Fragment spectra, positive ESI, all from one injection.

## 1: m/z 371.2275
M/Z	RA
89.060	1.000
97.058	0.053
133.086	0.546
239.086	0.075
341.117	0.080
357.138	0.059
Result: Composition C16H35O9+; not identified further. (p = 0.93). Observed at 1.2 min.
Fragment ions: m/z 89.060 C4H9O2+

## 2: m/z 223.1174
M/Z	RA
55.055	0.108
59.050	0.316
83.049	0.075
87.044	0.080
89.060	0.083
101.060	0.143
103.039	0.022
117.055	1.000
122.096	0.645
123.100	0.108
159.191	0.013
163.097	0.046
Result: C9H19O6+; most likely C9H18O6 as [M+H]+. No structure assigned. (p = 0.97). Observed at 1.2 min.
Fragment ions: m/z 163.097 C7H15O4+ (C2H4O2 lost); m/z 117.055 C5H9O3+; m/z 101.060 C5H9O2+; m/z 89.060 C4H9O2+; m/z 87.044 C4H7O2+; m/z 83.049 C5H7O+; m/z 59.050 C3H7O+; m/z 55.055 C4H7+

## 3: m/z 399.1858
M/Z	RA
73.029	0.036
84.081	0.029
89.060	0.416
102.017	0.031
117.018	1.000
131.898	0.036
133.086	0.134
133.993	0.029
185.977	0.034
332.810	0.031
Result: C16H31O11+; most likely C16H30O11 as [M+H]+. No structure assigned. Likely class: Carboxylic acids and derivatives. (p = 0.98). Observed at 2.0 min.
Fragment ions: m/z 117.018 C4H5O4+; m/z 89.060 C4H9O2+
Candidates for C16H30O11 [M+H]+, with the chance of each: O=C(O)C(=O)OCCOCCOCCOCCOCCOCCOCCO (in silico), p=13%; O=C(OCCOCCOCCO)C(=O)OCCOCCOCCOCCO (in silico), p=5%; something else, p=82%

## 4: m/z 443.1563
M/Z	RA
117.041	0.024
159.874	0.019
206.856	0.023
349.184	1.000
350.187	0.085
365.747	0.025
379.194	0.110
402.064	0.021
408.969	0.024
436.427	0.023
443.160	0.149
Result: Not annotated. Observed at 1.8 min.

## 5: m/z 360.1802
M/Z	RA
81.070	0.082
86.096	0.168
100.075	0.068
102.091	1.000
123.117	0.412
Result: Level 4: C20H26NO5+. Observed at 1.2 min.
Fragment ions: m/z 123.117 C9H15+; m/z 102.091 C5H12NO+; m/z 100.075 C5H10NO+; m/z 86.096 C5H12N+; m/z 81.070 C6H9+

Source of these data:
Organism or sample type: Homo sapiens
Acquired on: Q Exactive
This injection: material: feces; extract: 100% water; swab type: S1; method: C18 RP-UHPLC Q Exactive positive
Dataset: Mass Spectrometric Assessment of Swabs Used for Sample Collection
